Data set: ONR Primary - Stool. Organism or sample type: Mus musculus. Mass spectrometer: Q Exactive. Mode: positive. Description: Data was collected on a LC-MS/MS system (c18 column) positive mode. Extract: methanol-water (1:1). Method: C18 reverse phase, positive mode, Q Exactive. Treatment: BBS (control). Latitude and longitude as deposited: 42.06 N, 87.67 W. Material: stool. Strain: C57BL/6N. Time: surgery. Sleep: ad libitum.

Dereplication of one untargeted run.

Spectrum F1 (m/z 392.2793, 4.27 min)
55.055 = 6 "C4H7+" / 71.086 = 1 "C5H11+"
80.050 = 2 "C5H6N+" / 81.070 = 2 "C6H9+"
83.049 = 1 "C5H7O+" / 84.080 = 1 "C5H10N+"
85.065 = 1 "C5H9O+" / 93.070 = 1 "C7H9+"
95.085 = 2 "C7H11+" / 101.060 = 7 "C5H9O2+"
105.070 = 2 "C8H9+" / 107.086 = 2 "C8H11+"
109.101 = 1 "C8H13+" / 111.081 = 1 "C7H11O+"
118.127 = 1 / 119.086 = 1 "C9H11+"
131.085 = 1 "C10H11+" / 133.101 = 2 "C10H13+"
145.101 = 2 "C11H13+" / 157.101 = 2 "C12H13+"
159.117 = 1 "C12H15+" / 196.005 = 1
236.236 = 1 / 274.216 = 21 "C18H28NO+"
275.219 = 2 / 292.226 = 20 "C18H30NO2+"
293.230 = 2 / 392.280 = 100 "C23H38NO4+ precursor"
-> Best ion formula, uncertain: C23H38NO4+.

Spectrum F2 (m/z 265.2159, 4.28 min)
55.055 = 8 "C4H7+" / 67.055 = 59 "C5H7+"
69.070 = 30 "C5H9+" / 79.054 = 19 "C6H7+"
81.070 = 99 "C6H9+" / 83.086 = 9 "C6H11+"
91.054 = 11 "C7H7+" / 93.070 = 29 "C7H9+"
95.085 = 100 "C7H11+" / 97.065 = 7 "C6H9O+"
97.101 = 8 "C7H13+" / 105.070 = 23 "C8H9+"
107.085 = 30 "C8H11+" / 109.101 = 68 "C8H13+"
119.086 = 17 "C9H11+" / 121.101 = 40 "C9H13+"
123.117 = 26 "C9H15+" / 131.086 = 19 "C10H11+"
133.101 = 29 "C10H13+" / 135.117 = 10 "C10H15+"
145.101 = 9 "C11H13+" / 147.117 = 20 "C11H15+"
151.112 = 8 "C10H15O+" / 159.118 = 8
229.196 = 7 "C17H25+ (loss of 2 H2O)" / 243.089 = 8
247.205 = 22 "C17H27O+ (loss of H2O)" / 265.216 = 56 "C17H29O2+ precursor"
-> Composition C17H29O2+; not identified further.

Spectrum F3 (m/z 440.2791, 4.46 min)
72.081 = 53 "C4H10N+" / 81.070 = 15 "C6H9+"
84.081 = 11 "C5H10N+" / 91.054 = 62 "C7H7+"
93.070 = 9 "C7H9+" / 95.085 = 23 "C7H11+"
105.070 = 9 "C8H9+" / 107.086 = 10 "C8H11+"
109.101 = 16 "C8H13+" / 119.086 = 14 "C9H11+"
121.102 = 9 "C9H13+" / 133.101 = 5 "C10H13+"
135.117 = 5 "C10H15+" / 145.029 = 9 "C9H5O2+"
145.102 = 12 "C11H13+" / 147.117 = 12 "C11H15+"
149.096 = 13 "C10H13O+" / 159.118 = 13 "C12H15+"
161.132 = 10 "C12H17+" / 173.133 = 11 "C13H17+"
175.149 = 8 "C13H19+" / 177.055 = 19 "C10H9O3+"
185.133 = 4 "C14H17+" / 187.149 = 12 "C14H19+"
189.128 = 10 "C13H17O+" / 201.164 = 9 "C15H21+"
348.217 = 26 "C20H30NO4+ (loss of C7H8)" / 440.279 = 100 "C27H38NO4+ precursor"
-> Composition C27H38NO4+; not identified further.

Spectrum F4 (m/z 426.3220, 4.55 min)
81.070 = 21 "C6H9+" / 93.070 = 21 "C7H9+"
95.085 = 32 "C7H11+" / 105.070 = 18 "C8H9+"
107.086 = 26 "C8H11+" / 109.101 = 17 "C8H13+"
119.086 = 25 "C9H11+" / 121.101 = 21 "C9H13+"
123.117 = 12 "C9H15+" / 131.086 = 14 "C10H11+"
133.101 = 21 "C10H13+" / 135.117 = 19 "C10H15+"
145.101 = 22 "C11H13+" / 147.116 = 24 "C11H15+"
149.133 = 14 "C11H17+" / 157.101 = 12 "C12H13+"
159.117 = 41 "C12H15+" / 161.132 = 32 "C12H17+"
173.133 = 22 "C13H17+" / 175.148 = 14 "C13H19+"
187.149 = 23 "C14H19+" / 191.143 = 11 "C13H19O+"
199.148 = 11 "C15H19+" / 213.164 = 11 "C16H21+"
337.251 = 27 "C24H33O+ (loss of H11NO4)" / 355.263 = 100 "C24H35O2+ (loss of H9NO3)"
356.267 = 11 / 373.274 = 27 "C24H37O3+ (loss of 2 H2O + NH3)"
-> C24H44NO5+; most likely C24H40O5 as [M+NH4]+. No structure assigned.

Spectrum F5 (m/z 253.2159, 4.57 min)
55.055 = 16 "C4H7+" / 67.055 = 53 "C5H7+"
69.070 = 54 "C5H9+" / 79.055 = 20 "C6H7+"
81.070 = 99 "C6H9+" / 83.086 = 53 "C6H11+"
93.070 = 49 "C7H9+" / 95.086 = 100 "C7H11+"
97.065 = 15 "C6H9O+" / 97.102 = 24 "C7H13+"
99.081 = 20 "C6H11O+" / 105.070 = 25 "C8H9+"
107.086 = 22 "C8H11+" / 109.101 = 45 "C8H13+"
119.086 = 18 "C9H11+" / 121.102 = 71 "C9H13+"
123.081 = 14 "C8H11O+" / 123.117 = 13 "C9H15+"
133.102 = 25 "C10H13+" / 135.117 = 72 "C10H15+"
147.117 = 42 / 169.102 = 16
171.117 = 18 / 183.117 = 26
183.859 = 13 / 197.133 = 52
211.148 = 25 / 253.218 = 40 "C16H29O2+ precursor"
-> Composition C16H29O2+; not identified further.

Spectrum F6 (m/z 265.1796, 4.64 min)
55.055 = 12 "C4H7+" / 56.965 = 12
66.036 = 10 / 67.054 = 91 "C5H7+"
69.070 = 28 "C5H9+" / 71.049 = 16 "C4H7O+"
79.054 = 16 "C6H7+" / 81.070 = 83 "C6H9+"
85.065 = 12 "C5H9O+" / 93.070 = 48 "C7H9+"
95.049 = 13 "C6H7O+" / 95.085 = 100 "C7H11+"
107.049 = 16 "C7H7O+" / 107.086 = 52 "C8H11+"
109.065 = 16 "C7H9O+" / 109.101 = 59 "C8H13+"
119.085 = 21 "C9H11+" / 121.101 = 59 "C9H13+"
131.086 = 15 "C10H11+" / 145.101 = 20 "C11H13+"
149.096 = 25 "C10H13O+" / 149.133 = 17 "C11H17+"
163.111 = 17 "C11H15O+" / 165.090 = 13 "C10H13O2+"
173.132 = 14 "C13H17+ (loss of C3H8O3)" / 247.169 = 20 "C16H23O2+ (loss of H2O)"
265.177 = 93 "C16H25O3+ precursor"
-> Composition C16H25O3+; not identified further.

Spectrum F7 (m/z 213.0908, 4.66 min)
70.065 = 3 / 79.054 = 3
81.070 = 1 / 88.076 = 2
91.054 = 14 "C7H7+" / 93.070 = 1
97.065 = 1 / 103.054 = 8 "C8H7+"
105.034 = 1 / 107.049 = 42 "C7H7O+"
108.052 = 1 / 109.028 = 3
119.085 = 1 / 121.028 = 8 "C7H5O2+ (loss of C7H8)"
121.101 = 1 / 129.070 = 4
135.044 = 100 "C8H7O2+ (loss of C6H6)" / 136.047 = 2
143.085 = 4 / 149.132 = 1
157.101 = 5 "C12H13+ (loss of C2O2)" / 167.085 = 10 "C13H11+ (loss of CH2O2)"
171.117 = 2 / 177.070 = 3
185.096 = 1 / 195.081 = 5 "C14H11O+ (loss of H2O)"
213.091 = 73 "C14H13O2+ precursor"
-> Composition C14H13O2+; not identified further.

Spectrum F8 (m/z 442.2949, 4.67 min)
55.055 = 1 / 58.066 = 2 "C3H8N+"
59.050 = 3 "C3H7O+" / 70.065 = 1
72.081 = 53 "C4H10N+" / 81.070 = 2
91.054 = 37 "C7H7+" / 93.070 = 1
95.085 = 2 / 97.101 = 7 "C7H13+"
107.085 = 2 / 109.101 = 2
116.107 = 3 "C6H14NO+" / 119.085 = 2
121.101 = 1 / 133.101 = 1
143.107 = 4 "C8H15O2+" / 145.101 = 1
149.096 = 1 / 159.117 = 1
173.132 = 1 / 189.127 = 1
208.133 = 1 / 300.194 = 3
350.233 = 18 "C20H32NO4+ (loss of C7H8)" / 351.237 = 2
424.284 = 1 / 442.295 = 100 "C27H40NO4+ precursor"
-> Best ion formula, uncertain: C27H40NO4+.
Candidates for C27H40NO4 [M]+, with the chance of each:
CC(C)(CC(C)(C)c1ccc(OCCOCC[N+](C)(C)Cc2ccccc2)cc1)C(=O)O (in silico): 12%
none of these: 88%

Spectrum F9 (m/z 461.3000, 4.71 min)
69.070 = 25 "C5H9+" / 81.070 = 10 "C6H9+"
84.081 = 100 "C5H10N+" / 95.086 = 11 "C7H11+"
107.086 = 10 "C8H11+" / 109.101 = 5 "C8H13+"
128.071 = 14 "C6H10NO2+" / 128.107 = 9 "C7H14NO+"
130.086 = 45 "C6H12NO2+" / 133.065 = 10 "C9H9O+"
133.102 = 5 "C10H13+" / 166.160 = 5 "C11H20N+"
183.186 = 5 "C11H23N2+" / 191.107 = 9 "C12H15O2+"
208.096 = 16 "C11H14NO3+" / 255.171 = 11 "C13H23N2O3+"
269.190 = 5 "C19H25O+" / 274.143 = 74 "C16H20NO3+"
287.201 = 10 "C19H27O2+" / 319.166 = 5 "C17H23N2O4+"
337.176 = 92 "C17H25N2O5+" / 338.180 = 5
375.227 = 16 "C21H31N2O4+ (loss of C5H10O)" / 393.238 = 51 "C21H33N2O5+ (loss of C5H8)"
405.237 = 21 "C22H33N2O5+ (loss of C4H8)" / 433.306 = 5 "C25H41N2O4+ (loss of CO)"
443.289 = 15 "C26H39N2O4+ (loss of H2O)" / 461.303 = 21 "C26H41N2O5+ precursor"
-> C26H41N2O5+; most likely C26H40N2O5 as [M+H]+. No structure assigned.

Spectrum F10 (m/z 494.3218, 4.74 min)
51.991 = 2 / 69.070 = 4 "C5H9+"
71.086 = 6 "C5H11+" / 81.070 = 6 "C6H9+"
84.081 = 4 "C5H10N+" / 93.070 = 4 "C7H9+"
95.060 = 5 "C5H7N2+" / 95.085 = 6 "C7H11+"
98.096 = 3 "C6H12N+" / 110.071 = 49 "C5H8N3+"
119.085 = 4 "C9H11+" / 121.101 = 5 "C9H13+"
125.096 = 3 "C8H13O+" / 152.082 = 20 "C7H10N3O+"
156.077 = 15 "C6H10N3O2+" / 161.853 = 3
180.076 = 5 "C8H10N3O2+" / 198.088 = 15 "C8H12N3O3+"
391.297 = 3 / 406.309 = 32 "C25H42O4+•"
448.318 = 16 "C25H42N3O4+ (loss of CH2O2)" / 452.312 = 6 "C24H42N3O5+ (loss of C2H2O)"
494.323 = 100 "C26H44N3O6+ precursor"
-> C26H44N3O6+; most likely C26H43N3O6 as [M+H]+. No structure assigned. Class: Carboxylic acids and derivatives.
Candidates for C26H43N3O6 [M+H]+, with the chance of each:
CC(=O)N(C(=O)CCCCCCCCCCCCCCCCC(=O)O)C(Cc1cnc[nH]1)C(=O)O (in silico): 17%
none of these: 83%

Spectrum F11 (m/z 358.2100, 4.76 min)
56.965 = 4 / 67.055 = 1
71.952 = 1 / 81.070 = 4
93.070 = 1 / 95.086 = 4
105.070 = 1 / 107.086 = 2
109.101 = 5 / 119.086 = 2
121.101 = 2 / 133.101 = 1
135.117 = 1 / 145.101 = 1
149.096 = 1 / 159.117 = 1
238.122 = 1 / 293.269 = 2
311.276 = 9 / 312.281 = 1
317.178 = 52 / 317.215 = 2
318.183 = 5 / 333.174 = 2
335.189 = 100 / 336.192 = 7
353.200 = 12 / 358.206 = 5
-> Unassigned.

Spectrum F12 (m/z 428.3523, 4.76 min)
55.055 = 4 "C4H7+" / 69.070 = 4 "C5H9+"
81.070 = 16 "C6H9+" / 86.060 = 4 "C4H8NO+"
93.070 = 9 "C7H9+" / 95.086 = 14 "C7H11+"
100.076 = 5 "C5H10NO+" / 105.070 = 8 "C8H9+"
107.085 = 9 "C8H11+" / 109.101 = 11 "C8H13+"
112.076 = 4 "C6H10NO+" / 119.085 = 8 "C9H11+"
121.101 = 15 "C9H13+" / 131.086 = 4 "C10H11+"
133.101 = 12 "C10H13+" / 145.101 = 4 "C11H13+"
147.117 = 9 "C11H15+" / 149.133 = 5 "C11H17+"
157.101 = 4 "C12H13+" / 159.117 = 3 "C12H15+"
161.133 = 4 "C12H17+" / 171.117 = 4 "C13H15+"
173.133 = 7 "C13H17+" / 175.148 = 5 "C13H19+"
187.148 = 4 "C14H19+" / 201.165 = 4 "C15H21+"
410.342 = 4 "C28H44NO+ (loss of H2O)" / 428.353 = 100 "C28H46NO2+ precursor"
-> Composition C28H46NO2+; not identified further.

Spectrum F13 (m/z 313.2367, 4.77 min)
55.055 = 22 "C4H7+" / 67.054 = 42 "C5H7+"
71.086 = 42 "C5H11+" / 79.055 = 23 "C6H7+"
81.070 = 56 "C6H9+" / 83.086 = 34 "C6H11+"
93.070 = 42 "C7H9+" / 95.085 = 48 "C7H11+"
97.065 = 21 "C6H9O+" / 97.101 = 29 "C7H13+"
99.080 = 37 "C6H11O+" / 105.070 = 21 "C8H9+"
107.085 = 48 "C8H11+" / 109.101 = 44 "C8H13+"
121.101 = 24 "C9H13+" / 125.096 = 44 "C8H13O+"
133.101 = 26 "C10H13+" / 135.117 = 38 "C10H15+"
141.127 = 87 "C9H17O+" / 147.117 = 22 "C11H15+"
163.111 = 20 "C11H15O+" / 169.123 = 34 "C10H17O2+"
185.096 = 21 / 189.112 = 34
267.174 = 13 / 277.216 = 93 "C18H29O2+ (loss of 2 H2O)"
295.226 = 100 "C18H31O3+ (loss of H2O)" / 296.258 = 21
-> Level 3: related to FA 18:3;O, with +H2O (+18.0106 Da). 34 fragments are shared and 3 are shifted. Ion formula C18H33O4+. Suggests water added: a hydrated form, or a less dehydrated ion of the same compound. The formula is firmer than the structure.

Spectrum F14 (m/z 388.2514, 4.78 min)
61.011 = 24 "C2H5S+" / 67.055 = 28 "C5H7+"
81.070 = 48 "C6H9+" / 83.086 = 16 "C6H11+"
91.054 = 16 "C7H7+" / 93.070 = 19 "C7H9+"
95.086 = 50 "C7H11+" / 105.070 = 18 "C8H9+"
107.086 = 25 "C8H11+" / 109.102 = 28 "C8H13+"
119.085 = 31 "C9H11+" / 121.101 = 45 "C9H13+"
131.085 = 35 "C10H11+" / 133.101 = 36 "C10H13+"
135.117 = 26 "C10H15+" / 145.101 = 36 "C11H13+"
147.117 = 29 "C11H15+" / 149.096 = 18 "C10H13O+"
157.102 = 18 "C12H13+" / 159.117 = 23 "C12H15+"
171.117 = 25 "C13H15+" / 173.133 = 19 "C13H17+"
257.190 = 25 "C18H25O+" / 275.200 = 100 "C18H27O2+"
335.205 = 17 "C20H31O2S+ (loss of 2 H2O + NH3)" / 343.195 = 17 "C18H31O4S+ (loss of C2H7N)"
371.224 = 58 "C20H35O4S+ (loss of NH3)" / 388.251 = 17 "C20H38NO4S+ precursor"
-> Best ion formula, uncertain: C20H38NO4S+.

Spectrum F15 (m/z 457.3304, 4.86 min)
81.070 = 11 "C6H9+" / 93.070 = 8 "C7H9+"
95.085 = 13 "C7H11+" / 105.070 = 4 "C8H9+"
107.085 = 10 "C8H11+" / 109.065 = 3
109.101 = 14 "C8H13+" / 119.086 = 7 "C9H11+"
121.101 = 9 "C9H13+" / 123.117 = 4
131.086 = 4 / 133.101 = 4
135.117 = 8 "C10H15+" / 145.102 = 6 "C11H13+"
147.117 = 7 "C11H15+" / 149.096 = 100 "C10H13O+"
149.133 = 4 / 159.117 = 10 "C12H15+"
161.132 = 9 "C12H17+" / 165.091 = 3
171.116 = 3 / 173.133 = 11 "C13H17+"
175.148 = 8 "C13H19+" / 187.149 = 4 "C14H19+"
189.128 = 4 "C13H17O+" / 201.163 = 4
439.324 = 3 / 457.336 = 6 "C29H45O4+ precursor"
-> Composition C29H45O4+; not identified further.

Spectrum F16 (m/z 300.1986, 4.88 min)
67.055 = 27 "C5H7+" / 69.070 = 22 "C5H9+"
79.054 = 29 "C6H7+" / 81.070 = 37 "C6H9+"
83.049 = 7 "C5H7O+" / 83.086 = 7 "C6H11+"
93.070 = 55 "C7H9+" / 95.085 = 30 "C7H11+"
105.070 = 10 "C8H9+" / 107.086 = 37 "C8H11+"
109.102 = 26 "C8H13+" / 119.086 = 7 "C9H11+"
121.065 = 16 "C8H9O+" / 121.101 = 44 "C9H13+"
123.117 = 21 "C9H15+" / 133.102 = 7 "C10H13+"
135.117 = 8 "C10H15+" / 139.076 = 10 "C8H11O2+"
145.101 = 20 "C11H13+" / 159.118 = 7 "C12H15+"
161.133 = 10 "C12H17+" / 163.148 = 100 "C12H19+"
185.133 = 8 "C14H17+" / 187.149 = 20
205.160 = 9 / 253.195 = 19
283.173 = 28 "C16H27O2S+ (loss of NH3)" / 300.202 = 8 "C16H30NO2S+ precursor"
-> Composition C16H30NO2S+; not identified further.

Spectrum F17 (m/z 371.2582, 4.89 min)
67.055 = 9 "C5H7+" / 81.070 = 18 "C6H9+"
83.086 = 7 "C6H11+" / 93.070 = 9 "C7H9+"
95.086 = 26 "C7H11+" / 105.070 = 8 "C8H9+"
107.085 = 21 "C8H11+" / 109.101 = 10 "C8H13+"
119.085 = 10 "C9H11+" / 121.101 = 10 "C9H13+"
131.085 = 15 "C10H11+" / 133.101 = 18 "C10H13+"
145.101 = 18 "C11H13+" / 147.117 = 10 "C11H15+"
149.132 = 8 "C11H17+" / 157.101 = 24 "C12H13+"
159.117 = 23 "C12H15+" / 173.132 = 7 "C13H17+"
175.112 = 19 / 177.127 = 7
187.148 = 6 "C14H19+" / 201.164 = 6 "C15H21+"
213.164 = 10 / 317.222 = 6
335.236 = 24 "C24H31O+ (loss of 2 H2O)" / 353.176 = 7
353.247 = 57 "C24H33O2+ (loss of H2O)" / 371.259 = 100 "C24H35O3+ precursor"
-> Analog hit: Deoxycholic acid | CC(CCC(=O)O)C1CCC2C3CCC4CC(O)CCC4(C)C3CC(O)C12C | [M+H-H2O]+ | delta -4.0313 | -H4. (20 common, 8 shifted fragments) That gives C24H35O3+. The formula is firmer than the structure.

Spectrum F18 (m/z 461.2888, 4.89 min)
67.055 = 9 "C5H7+" / 81.070 = 36 "C6H9+"
93.070 = 12 "C7H9+" / 95.086 = 30 "C7H11+"
99.044 = 79 "C5H7O2+" / 105.070 = 14 "C8H9+"
107.086 = 32 "C8H11+" / 109.101 = 12 "C8H13+"
111.081 = 10 "C7H11O+" / 119.086 = 28 "C9H11+"
121.101 = 28 "C9H13+" / 123.081 = 12 "C8H11O+"
127.039 = 24 "C6H7O3+" / 133.101 = 11 "C10H13+"
135.117 = 10 "C10H15+" / 143.086 = 9 "C11H11+"
145.101 = 13 "C11H13+" / 147.117 = 23 "C11H15+"
157.102 = 9 "C12H13+" / 159.117 = 15 "C12H15+"
161.133 = 14 "C12H17+" / 209.133 = 11 "C16H17+"
211.097 = 11 "C11H15O4+" / 241.195 = 14 "C18H25+"
251.179 = 25 "C19H23+" / 269.189 = 45
287.200 = 100 "C19H27O2+" / 443.278 = 26 "C27H39O5+ (loss of H2O)"
-> Composition C27H41O6+; not identified further.

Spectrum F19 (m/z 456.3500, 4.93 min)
81.070 = 15 "C6H9+" / 93.070 = 5 "C7H9+"
95.085 = 21 "C7H11+" / 97.065 = 5 "C6H9O+"
107.086 = 15 "C8H11+" / 109.101 = 15 "C8H13+"
119.086 = 14 "C9H11+" / 121.101 = 22 "C9H13+"
133.101 = 11 "C10H13+" / 135.117 = 9 "C10H15+"
145.101 = 12 "C11H13+" / 147.117 = 14 "C11H15+"
149.096 = 10 "C10H13O+" / 149.133 = 16 "C11H17+"
159.117 = 14 "C12H15+" / 161.133 = 10 "C12H17+"
163.148 = 11 "C12H19+" / 173.133 = 12 "C13H17+"
175.148 = 10 "C13H19+" / 185.132 = 8 "C14H17+"
187.148 = 11 "C14H19+" / 189.127 = 8 "C13H17O+"
189.164 = 6 "C14H21+" / 191.143 = 5 "C13H19O+"
199.148 = 5 "C15H19+" / 201.164 = 10 "C15H21+"
203.143 = 10 "C14H19O+" / 456.349 = 100 "C26H50NO3S+ precursor"
-> Ion C26H50NO3S+; neutral C26H49NO3S, RDBE 3; structure open.

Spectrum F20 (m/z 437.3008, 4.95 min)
55.055 = 5 "C4H7+" / 67.055 = 2
71.086 = 4 / 81.070 = 3
83.086 = 5 "C6H11+" / 84.081 = 10 "C5H10N+"
97.101 = 18 "C7H13+" / 107.085 = 5 "C8H11+"
125.096 = 16 "C8H13O+" / 130.086 = 5 "C6H12NO2+"
138.128 = 8 "C9H16N+" / 189.112 = 5 "C9H17O4+"
204.175 = 100 "C14H22N+" / 205.178 = 7
221.201 = 3 / 222.185 = 4 "C14H24NO+"
258.184 = 4 / 267.206 = 78 "C15H27N2O2+"
268.209 = 6 / 275.211 = 4
276.195 = 33 "C17H26NO2+" / 277.198 = 3
321.217 = 7 "C18H29N2O3+" / 339.228 = 18 "C18H31N2O4+ (loss of C6H10O)"
374.269 = 5 "C23H36NO3+ (loss of CH5NO2)" / 401.280 = 4
419.290 = 9 "C24H39N2O4+ (loss of H2O)" / 437.300 = 36 "C24H41N2O5+ precursor"
-> Best ion formula, uncertain: C24H41N2O5+.

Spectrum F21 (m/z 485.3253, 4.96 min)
81.070 = 24 "C6H9+" / 93.070 = 17 "C7H9+"
95.085 = 46 "C7H11+" / 105.070 = 18 "C8H9+"
107.085 = 30 "C8H11+" / 109.101 = 22 "C8H13+"
119.086 = 43 "C9H11+" / 121.101 = 35 "C9H13+"
133.101 = 29 "C10H13+" / 135.117 = 23 "C10H15+"
145.101 = 47 "C11H13+" / 147.116 = 29 "C11H15+"
157.101 = 18 "C12H13+" / 159.117 = 48 "C12H15+"
161.132 = 43 "C12H17+" / 171.117 = 19 "C13H15+"
173.132 = 63 "C13H17+" / 175.148 = 36 "C13H19+"
185.132 = 32 "C14H17+" / 187.148 = 100 "C14H19+"
189.164 = 24 "C14H21+" / 199.148 = 29 "C15H19+"
201.163 = 48 "C15H21+" / 233.154 = 62 "C15H21O2+"
245.155 = 15 / 247.169 = 39
421.310 = 36 "C29H41O2+ (loss of CH2O2 + H2O)" / 485.319 = 19
-> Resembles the [M+H]+ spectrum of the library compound (C=C(C)C1CCC2(C(=O)O)CCC3(C)C(CCC4C5(C)CCC(=O)C(C)(C)C5C(O)CC43C)C12, m/z 471.3469); the precursor differs by +O -H2. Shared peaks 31, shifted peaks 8. Likely C30H44O5, observed as [M+H]+. Probably CH2 oxidized to a carbonyl; the site is not known. The formula is firmer than the structure.

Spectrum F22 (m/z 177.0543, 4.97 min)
69.070 = 2 / 79.054 = 4
81.070 = 5 / 91.054 = 3
93.070 = 6 "C7H9+ (loss of C3O3)" / 95.085 = 6
105.070 = 1 / 107.049 = 1
107.085 = 10 / 109.101 = 2
117.033 = 1 / 117.070 = 1
119.049 = 3 / 119.085 = 2
121.028 = 4 "C7H5O2+ (loss of C3H4O)" / 121.065 = 2
121.101 = 11 / 131.085 = 4
133.101 = 1 / 134.104 = 1
135.080 = 1 / 135.117 = 4
145.029 = 5 "C9H5O2+ (loss of CH4O)" / 149.023 = 100 "C8H5O3+ (loss of C2H4)"
149.133 = 4 / 150.027 = 4
159.117 = 6 / 177.054 = 3 "C10H9O3+ precursor"
-> Composition C10H9O3+; not identified further.
Candidates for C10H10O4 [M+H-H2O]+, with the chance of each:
Monoethyl phthalate, CCOC(=O)c1ccccc1C(=O)O: 19%
none of these: 81%
